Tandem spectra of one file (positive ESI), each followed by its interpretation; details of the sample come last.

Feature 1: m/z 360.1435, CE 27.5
strong (>30%): 208.0966 [C11H14NO3+] 191.0700 [C11H11O3+]
medium (5-30%): 360.1436 [C19H22NO6+ precursor] 123.0441 [C7H7O2+] 190.0861 [C11H12NO2+] 163.0752 [C10H11O2+] 147.0439 [C9H7O2+] 173.0595 [C11H9O2+] 325.1065 [C19H17O5+ (H2O + NH3 lost)]
weak (<5%): 179.0701 [C10H11O3+] 165.0546 [C9H9O3+] 342.1326 [C19H20NO5+ (H2O lost)]
Annotation: Ion formula C19H22NO6+; adduct and structure open. Likely class: Flavonoids.

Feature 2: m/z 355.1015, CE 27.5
strong (>30%): 163.0388 [C9H7O3+]
medium (5-30%): 135.0440 [C8H7O2+] 145.0285 [C9H5O2+] 117.0336 [C8H5O+] 89.0390 [C7H5+]
Annotation: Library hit: Chlorogenic Acid; C16H18O9; [M+H]+; O=C(C=Cc1ccc(O)c(O)c1)OC1CC(O)(C(=O)O)CC(O)C1O. The spectrum does not separate it from Cryptochlorogenic acid (O=C(C=Cc1ccc(O)c(O)c1)OC1C(O)CC(O)(C(=O)O)CC1O).

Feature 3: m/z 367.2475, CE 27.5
strong (>30%): 293.2107 [C18H29O3+ (C3H6O2 lost)] 69.0706 [C5H9+] 67.0550 [C5H7+] 367.2489 [C21H35O5+ precursor] 81.0705 [C6H9+] 71.0862 [C5H11+]
medium (5-30%): 55.0551 [C4H7+] 99.0808 [C6H11O+] 93.0703 [C7H9+] 79.0547 [C6H7+] 107.0857 [C8H11+] 95.0859 [C7H11+] 275.2005 [C18H27O2+ (C3H8O3 lost)] 91.0545 [C7H7+] 119.0858 [C9H11+] 133.1012 [C10H13+] 95.0495 [C6H7O+] 109.1013 [C8H13+]
Annotation: Ion formula C21H35O5+; adduct and structure open.

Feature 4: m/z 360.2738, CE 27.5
strong (>30%): 342.2634 [C19H36NO4+ (H2O lost)] 314.2683 [C18H36NO3+ (CH2O2 lost)] 60.0452 [C2H6NO+] 132.0655 [C5H10NO3+] 324.2529 [C19H34NO3+ (2 H2O lost)]
medium (5-30%): 296.2583 [C18H34NO2+ (CH2O2 + H2O lost)] 80.0501 [C5H6N+] 81.0706 [C6H9+] 67.0549 [C5H7+] 69.0706 [C5H9+] 72.0450 [C3H6NO+] 95.0859 [C7H11+] 55.0550 [C4H7+] 360.2734 [C19H38NO5+ precursor] 70.0187 110.0601 [C6H8NO+] 83.0861 [C6H11+] 84.0447 [C4H6NO+]
Annotation: C19H38NO5+; most likely C19H37NO5 as [M+H]+. No structure assigned.

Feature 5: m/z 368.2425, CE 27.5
strong (>30%): 368.2425 [C20H34NO5+ precursor] 128.1070 [C7H14NO+]
medium (5-30%): 86.0969 [C5H12N+] 112.0759 [C6H10NO+] 350.2323 [C20H32NO4+ (H2O lost)] 55.0550 [C4H7+] 97.1015 [C7H13+] 60.0452 [C2H6NO+] 67.0549 [C5H7+] 81.0704 [C6H9+] 180.1380 [C11H18NO+] 79.0548 [C6H7+] 69.0706 [C5H9+] 93.0703 [C7H9+] 172.0966 [C8H14NO3+] 125.0959 [C8H13O+] 290.2112 [C18H28NO2+ (C2H6O3 lost)] 308.2220 [C18H30NO3+ (C2H4O2 lost)]
Annotation: Ion formula C20H34NO5+; adduct and structure open.

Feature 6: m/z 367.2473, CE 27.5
strong (>30%): 275.2002 [C18H27O2+ (C3H8O3 lost)] 105.0702 [C8H9+] 349.2369 [C21H33O4+ (H2O lost)] 93.0703 [C7H9+]
medium (5-30%): 81.0704 [C6H9+] 91.0546 [C7H7+] 67.0549 [C5H7+] 367.2480 [C21H35O5+ precursor] 79.0548 [C6H7+] 131.0855 [C10H11+] 95.0859 [C7H11+] 107.0858 [C8H11+] 69.0706 [C5H9+] 119.0857 [C9H11+] 133.1012 [C10H13+] 257.1896 [C18H25O+] 55.0550 [C4H7+] 145.1012 [C11H13+]
Annotation: Ion formula C21H35O5+; adduct and structure open.

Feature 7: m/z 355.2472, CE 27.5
strong (>30%): 95.0859 [C7H11+] 109.1013 [C8H13+] 81.0704 [C6H9+] 107.0857 [C8H11+] 93.0703 [C7H9+] 121.1013 [C9H13+] 67.0549 [C5H7+] 105.0702 [C8H9+] 247.1689 119.0857 [C9H11+] 69.0705 [C5H9+]
medium (5-30%): 95.0495 [C6H7O+] 79.0547 [C6H7+] 319.2262 [C20H31O3+ (2 H2O lost)] 123.1168 [C9H15+] 133.1012 [C10H13+] 159.1164 [C12H15+] 137.0960 [C9H13O+]
Annotation: Formula only (level 4): C20H34O5, [M+H]+.

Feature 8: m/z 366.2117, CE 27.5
strong (>30%): 169.1222 [C10H17O2+] 81.0705 [C6H9+] 151.1117 [C10H15O+] 187.1327 [C10H19O3+] 85.0290 [C4H5O2+] 123.1169 [C9H15+] 109.1014 [C8H13+]
medium (5-30%): 71.0499 [C4H7O+] 130.0651 157.1222 [C9H17O2+] 107.0857 [C8H11+] 144.0807 69.0342 [C4H5O+] 97.0652 [C6H9O+] 172.0755 [C11H10NO+] 139.0387 [C7H7O3+] 139.1115 [C9H15O+] 97.0288 [C5H5O2+]
Annotation: Ion formula C16H32NO8+; adduct and structure open.

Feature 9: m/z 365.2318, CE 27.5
strong (>30%): 291.1952 [C18H27O3+ (C3H6O2 lost)] 113.0599 [C6H9O2+] 67.0549 [C5H7+] 69.0705 [C5H9+] 81.0704 [C6H9+] 79.0549 [C6H7+] 95.0496 [C6H7O+] 57.0343 [C3H5O+] 109.0651 [C7H9O+] 93.0703 [C7H9+] 365.2317 [C21H33O5+ precursor] 107.0857 [C8H11+]
medium (5-30%): 273.1845 [C18H25O2+ (C3H8O3 lost)] 105.0702 [C8H9+] 55.0550 [C4H7+] 91.0545 [C7H7+] 135.0801 [C9H11O+] 95.0859 [C7H11+]
Annotation: Ion formula C21H33O5+; adduct and structure open.

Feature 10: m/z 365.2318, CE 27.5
strong (>30%): 291.1952 [C18H27O3+ (C3H6O2 lost)] 113.0599 [C6H9O2+] 67.0549 [C5H7+] 69.0705 [C5H9+] 81.0704 [C6H9+] 79.0549 [C6H7+] 95.0496 [C6H7O+] 57.0343 [C3H5O+] 109.0651 [C7H9O+] 93.0703 [C7H9+] 365.2317 [C21H33O5+ precursor] 107.0857 [C8H11+]
medium (5-30%): 273.1845 [C18H25O2+ (C3H8O3 lost)] 105.0702 [C8H9+] 55.0550 [C4H7+] 91.0545 [C7H7+] 135.0801 [C9H11O+] 95.0859 [C7H11+]
Annotation: Ion formula C21H33O5+; adduct and structure open.

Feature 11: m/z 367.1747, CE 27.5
strong (>30%): 321.1692 [C18H25O5+ (CH2O2 lost)] 97.0652 [C6H9O+] 303.1586 [C18H23O4+ (CH2O2 + H2O lost)]
medium (5-30%): 349.1644 [C19H25O6+ (H2O lost)] 285.1484 [C18H21O3+ (CH6O4 lost)] 275.1642 [C17H23O3+ (C2H4O4 lost)] 188.0702 91.0544 [C7H7+] 83.0499 [C5H7O+] 143.0854 [C11H11+] 146.0596 70.0468 207.0645 [C11H11O4+] 159.0801 [C11H11O+] 119.0856 [C9H11+] 79.0548 [C6H7+] 105.0702 [C8H9+] 118.0651
Annotation: C19H27O7+; most likely C19H26O7 as [M+H]+. No structure assigned.

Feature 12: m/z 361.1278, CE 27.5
strong (>30%): 159.0803 [C11H11O+] 333.1328 [C18H21O6+ (CO lost)] 315.1221 [C18H19O5+ (CH2O2 lost)] 95.0132 [C5H3O2+]
medium (5-30%): 131.0854 [C10H11+] 343.1172 [C19H19O6+ (H2O lost)] 177.0909 [C11H13O2+] 269.1167 [C17H17O3+ (C2H4O4 lost)] 91.0546 [C7H7+] 251.1063 [C17H15O2+] 201.0909 [C13H13O2+] 141.0697 [C11H9+] 297.1120 [C18H17O4+ (CH2O2 + H2O lost)] 105.0702 [C8H9+] 205.0857 [C12H13O3+] 173.0961 [C12H13O+] 247.0961 [C14H15O4+]
weak (<5%): 117.0702 [C9H9+]
Annotation: C19H21O7+; most likely C19H20O7 as [M+H]+. No structure assigned.
Chance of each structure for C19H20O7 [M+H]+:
  CC1(CC(=O)c2ccoc2)C2CC3CC(C(=O)O3)C2C2CC1(O)C(=O)O2: 0.44
  CC12CC(c3ccoc3)OC(=O)C1CC(=O)C1(O)C3CC(CC21)OC3=O: 0.11
  other: 0.45

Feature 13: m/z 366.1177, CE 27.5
strong (>30%): 139.0388 [C7H7O3+] 123.0441 [C7H7O2+] 180.0653 [C9H10NO3+] 366.1176 [C17H20NO8+ precursor] 155.0337 [C7H7O4+] 348.1069 [C17H18NO7+ (H2O lost)] 163.0389 [C9H7O3+]
medium (5-30%): 147.0441 [C9H7O2+] 207.0652 [C11H11O4+] 84.0449 [C4H6NO+] 175.0392 [C10H7O3+] 168.0654 [C8H10NO3+] 152.0704 [C8H10NO2+] 164.0703 [C9H10NO2+] 204.0659 [C11H10NO3+] 330.0963 [C17H16NO6+ (2 H2O lost)] 119.0493 [C8H7O+] 151.0387 [C8H7O3+]
Annotation: Ion formula C17H20NO8+; adduct and structure open.

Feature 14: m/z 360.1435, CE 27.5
strong (>30%): 208.0966 [C11H14NO3+] 191.0700 [C11H11O3+] 360.1438 [C19H22NO6+ precursor]
medium (5-30%): 123.0442 [C7H7O2+] 163.0752 [C10H11O2+] 190.0860 [C11H12NO2+] 147.0439 [C9H7O2+] 173.0594 [C11H9O2+] 343.1161 [C19H19O6+ (NH3 lost)] 165.0545 [C9H9O3+] 179.0700 [C10H11O3+]
weak (<5%): 325.1063 [C19H17O5+ (H2O + NH3 lost)] 121.0649 [C8H9O+]
Annotation: Ion formula C19H22NO6+; adduct and structure open. Likely class: Flavonoids.

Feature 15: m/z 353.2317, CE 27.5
strong (>30%): 81.0704 [C6H9+] 109.1014 [C8H13+] 107.0858 [C8H11+] 93.0703 [C7H9+] 123.1168 [C9H15+] 95.0859 [C7H11+] 119.0856 [C9H11+] 67.0549 [C5H7+] 137.0959 [C9H13O+] 105.0702 [C8H9+] 121.1012 [C9H13+] 317.2107 [C20H29O3+ (2 H2O lost)] 135.0804 [C9H11O+] 91.0545 [C7H7+] 299.2005 [C20H27O2+ (3 H2O lost)] 165.0906 [C10H13O2+] 149.0959 [C10H13O+] 79.0547 [C6H7+]
Annotation: Ion formula C20H33O5+; adduct and structure open.

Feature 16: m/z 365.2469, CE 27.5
strong (>30%): 365.2470 [C25H33O2+ precursor] 105.0701 [C8H9+] 119.0856 [C9H11+] 91.0546 [C7H7+] 93.0702 [C7H9+] 79.0548 [C6H7+] 143.0851 [C11H11+] 107.0858 [C8H11+] 131.0853 [C10H11+] 81.0704 [C6H9+] 121.1012 [C9H13+] 173.1324 [C13H17+] 67.0549 [C5H7+] 145.1008 [C11H13+] 347.2368 [C25H31O+ (H2O lost)] 95.0495 [C6H7O+] 157.1014 [C12H13+]
medium (5-30%): 95.0860 [C7H11+]
Annotation: Ion formula C25H33O2+; adduct and structure open.

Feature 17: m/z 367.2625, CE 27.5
strong (>30%): 119.0856 [C9H11+] 105.0702 [C8H9+] 93.0703 [C7H9+] 145.1011 [C11H13+] 95.0859 [C7H11+] 107.0857 [C8H11+] 133.1011 [C10H13+] 91.0547 [C7H7+] 157.1010 [C12H13+] 131.0855 [C10H11+] 81.0704 [C6H9+] 67.0549 [C5H7+] 121.1012 [C9H13+] 143.0854 [C11H11+] 161.0958 [C11H13O+] 159.1166 [C12H15+] 95.0495 [C6H7O+] 79.0548 [C6H7+]
Annotation: Ion formula C25H35O2+; adduct and structure open. Likely class: Prenol lipids.
Chance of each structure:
  CC(C=O)=CC=CC=C(C)C=CC=C(C)C=CC1C(C)=CC(O)CC1(C)C as [M+H]+: 0.19
  CC(C=O)=CC=CC=C(C)C=CC=C(C)C=CC1(O)C(C)(C)CCCC1(C)O as [M+H-H2O]+: 0.08
  other: 0.73

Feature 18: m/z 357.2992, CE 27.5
strong (>30%): 95.0859 [C7H11+] 69.0706 [C5H9+] 247.2409 [C18H31+] 81.0704 [C6H9+] 67.0549 [C5H7+] 121.1012 [C9H13+] 83.0860 [C6H11+] 265.2522 [C18H33O+ (C3H8O3 lost)] 107.0859 [C8H11+] 135.1168 [C10H15+] 79.0546 [C6H7+] 55.0549 [C4H7+] 109.1013 [C8H13+] 57.0705 [C4H9+] 93.0701 [C7H9+] 97.1015 [C7H13+] 339.2885 [C21H39O3+ (H2O lost)]
medium (5-30%): 71.0861 [C5H11+]
Annotation: [M+H]+ of MG 18:1, C21H40O4.

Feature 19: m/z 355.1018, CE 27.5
strong (>30%): 163.0388 [C9H7O3+]
medium (5-30%): 135.0440 [C8H7O2+] 145.0284 [C9H5O2+] 117.0337 [C8H5O+] 89.0390 [C7H5+]
Annotation: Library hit: Chlorogenic Acid; C16H18O9; [M+H]+; O=C(C=Cc1ccc(O)c(O)c1)OC1CC(O)(C(=O)O)CC(O)C1O. Could also be Cryptochlorogenic acid (O=C(C=Cc1ccc(O)c(O)c1)OC1C(O)CC(O)(C(=O)O)CC1O). Class: Organic oxygen compounds > Organooxygen compounds.

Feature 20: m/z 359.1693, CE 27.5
strong (>30%): 197.1170 [C11H17O3+]
medium (5-30%): 107.0857 [C8H11+] 133.1010 [C10H13+] 179.1065 [C11H15O2+] 167.1067 [C10H15O2+] 85.0290 [C4H5O2+] 105.0702 [C8H9+] 151.1117 [C10H15O+] 161.0965 [C11H13O+] 93.0704 [C7H9+] 121.1012 [C9H13+]
weak (<5%): 119.0854 [C9H11+] 91.0547 [C7H7+] 149.0961 [C10H13O+]
Annotation: C17H27O8+; most likely C17H26O8 as [M+H]+. No structure assigned.

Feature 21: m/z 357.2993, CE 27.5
strong (>30%): 69.0706 [C5H9+] 81.0704 [C6H9+] 121.1013 [C9H13+] 247.2420 [C18H31+] 55.0551 [C4H7+] 83.0861 [C6H11+] 95.0859 [C7H11+] 67.0550 [C5H7+] 93.0703 [C7H9+] 265.2524 [C18H33O+ (C3H8O3 lost)] 135.1167 [C10H15+] 79.0547 [C6H7+] 57.0707 [C4H9+] 109.1015 [C8H13+] 107.0857 [C8H11+] 97.1015 [C7H13+] 88.0761 97.0653 [C6H9O+]
Annotation: Lipid MG 18:1 (C21H40O4, [M+H]+), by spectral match.

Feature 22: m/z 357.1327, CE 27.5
strong (>30%): 357.1330 [C20H21O6+ precursor] 219.1013 [C13H15O3+] 149.0595 [C9H9O2+] 137.0595 [C8H9O2+] 139.0388 [C7H7O3+]
medium (5-30%): 121.0648 [C8H9O+] 177.0543 [C10H9O3+] 131.0490 [C9H7O+] 287.1018 107.0493 [C7H7O+] 93.0703 [C7H9+] 91.0543 [C7H7+] 163.0753 [C10H11O2+] 191.1065 [C12H15O2+] 189.0903 [C12H13O2+] 123.0444 [C7H7O2+] 105.0702 [C8H9+] 161.0596 [C10H9O2+]
Annotation: Ion formula C20H21O6+; adduct and structure open.

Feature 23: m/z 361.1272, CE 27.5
strong (>30%): 315.1219 [C18H19O5+ (CH2O2 lost)] 361.1273 [C19H21O7+ precursor]
medium (5-30%): 161.0959 [C11H13O+] 159.0802 [C11H11O+] 251.1061 [C17H15O2+] 205.1010 [C16H13+] 333.1324 [C18H21O6+ (CO lost)] 227.1060 [C15H15O2+] 269.1169 [C17H17O3+ (C2H4O4 lost)] 143.0854 [C11H11+] 133.1011 [C10H13+] 207.1165 [C16H15+] 223.1112 [C16H15O+]
weak (<5%): 91.0546 [C7H7+] 253.1217 [C17H17O2+] 181.1007 [C14H13+] 137.0230 [C7H5O3+] 119.0855 [C9H11+]
Annotation: C19H21O7+; most likely C19H20O7 as [M+H]+. No structure assigned.

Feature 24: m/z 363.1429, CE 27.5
strong (>30%): 317.1379 [C18H21O5+ (CH2O2 lost)] 271.1324 [C17H19O3+ (C2H4O4 lost)]
medium (5-30%): 335.1482 [C18H23O6+ (CO lost)] 253.1220 [C17H17O2+] 159.0803 [C11H11O+] 161.0960 [C11H13O+] 363.1434 [C19H23O7+ precursor] 167.0855 [C13H11+] 231.1013 [C14H15O3+] 139.0387 [C7H7O3+] 143.0856 [C11H11+] 111.0442 [C6H7O2+] 142.0777 [C11H10+•] 160.0882 235.1116 [C17H15O+] 131.0855 [C10H11+] 181.1007 [C14H13+] 105.0702 [C8H9+]
Annotation: Ion formula C19H23O7+; adduct and structure open.

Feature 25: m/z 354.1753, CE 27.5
strong (>30%): 85.0289 [C4H5O2+] 105.0185 [C3H5O4+] 127.0389 [C6H7O3+] 87.0082 [C3H3O3+] 69.0342 [C4H5O+] 145.0494 [C6H9O4+] 97.0288 [C5H5O2+]
medium (5-30%): 109.0286 [C6H5O2+] 81.0340 [C5H5O+] 231.0488 99.0444 [C5H7O2+] 159.0288 [C6H7O5+] 147.0439 [C9H7O2+] 61.0291 [C2H5O2+] 57.0344 [C3H5O+] 55.0187 [C3H3O+] 71.0498 [C4H7O+] 73.0290 [C3H5O2+]
Annotation: C14H28NO9+; most likely C14H24O9 as [M+NH4]+. No structure assigned. Likely class: Fatty Acyls.
Chance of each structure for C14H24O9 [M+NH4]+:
  CC(C)CCOC1OC(COC(=O)CC(=O)O)C(O)C(O)C1O (in silico): 0.07
  CCCCCOC1OC(COC(=O)CC(=O)O)C(O)C(O)C1O (in silico): 0.05
  other: 0.88

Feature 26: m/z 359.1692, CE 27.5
strong (>30%): 197.1170 [C11H17O3+] 107.0857 [C8H11+]
medium (5-30%): 133.1010 [C10H13+] 179.1065 [C11H15O2+] 167.1065 [C10H15O2+] 85.0288 [C4H5O2+] 151.1116 [C10H15O+] 105.0702 [C8H9+] 161.0960 [C11H13O+] 119.0857 [C9H11+] 121.1014 [C9H13+] 93.0704 [C7H9+]
weak (<5%): 69.8911
Annotation: C17H27O8+; most likely C17H26O8 as [M+H]+. No structure assigned.

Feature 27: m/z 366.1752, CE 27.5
strong (>30%): 85.0290 [C4H5O2+] 127.0391 [C6H7O3+] 105.0186 [C3H5O4+] 145.0495 [C6H9O4+] 87.0082 [C3H3O3+] 69.0342 [C4H5O+] 97.0288 [C5H5O2+]
medium (5-30%): 109.0286 [C6H5O2+] 231.0497 81.0341 [C5H5O+] 159.0288 [C6H7O5+] 99.0446 [C5H7O2+] 55.0187 [C3H3O+] 57.0343 [C3H5O+] 61.0291 [C2H5O2+] 53.0393 [C4H5+] 71.0498 [C4H7O+] 295.1176 [C15H19O6+ (H9NO3 lost)]
Annotation: C15H28NO9+; most likely C15H24O9 as [M+NH4]+. No structure assigned.
Chance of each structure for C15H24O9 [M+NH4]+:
  CCC=CCCOC1OC(COC(=O)CC(=O)O)C(O)C(O)C1O: 0.43
  other: 0.57

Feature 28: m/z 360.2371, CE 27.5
strong (>30%): 360.2376 [C18H34NO6+ precursor]
medium (5-30%): 270.2062 [C15H28NO3+ (C3H6O3 lost)] 266.2112 [C16H28NO2+ (C2H6O4 lost)] 342.2267 [C18H32NO5+ (H2O lost)] 254.2111 [C15H28NO2+] 55.0550 [C4H7+] 81.0704 [C6H9+] 324.2172 [C18H30NO4+ (2 H2O lost)] 57.0707 [C4H9+] 69.0706 [C5H9+] 95.0858 [C7H11+] 67.0551 [C5H7+] 224.2005 [C14H26NO+] 96.0448 [C5H6NO+] 70.0658 [C4H8N+] 238.2157 [C15H28NO+]
weak (<5%): 71.0862 [C5H11+] 251.2008 [C16H27O2+]
Annotation: Tentative composition C18H34NO6+.
Chance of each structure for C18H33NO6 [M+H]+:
  2-[2-(dodecylamino)-2-oxoethyl]-2-hydroxybutanedioic acid, CCCCCCCCCCCCNC(=O)CC(O)(CC(=O)O)C(=O)O: 0.15
  2-dodecanoyl-2-(1-hydroxyethylamino)butanedioic acid, CCCCCCCCCCCC(=O)C(CC(=O)O)(NC(C)O)C(=O)O: 0.03
  other: 0.82

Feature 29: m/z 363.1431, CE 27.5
strong (>30%): 317.1378 [C18H21O5+ (CH2O2 lost)] 231.1012 [C14H15O3+]
medium (5-30%): 187.1115 [C13H15O+] 363.1430 [C19H23O7+ precursor] 335.1484 [C18H23O6+ (CO lost)] 169.1011 [C13H13+] 167.0854 [C13H11+] 143.0853 [C11H11+] 185.0959 [C13H13O+] 271.1322 [C17H19O3+ (C2H4O4 lost)] 318.1407 157.1011 [C12H13+]
Annotation: Ion formula C19H23O7+; adduct and structure open.

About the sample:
Source given for the study: Dioscorea bulbifera
Acquired on: Q Exactive
Dataset: Reference metabolome of Dioscorea bulbifera, several tissues, redundant spectra removed
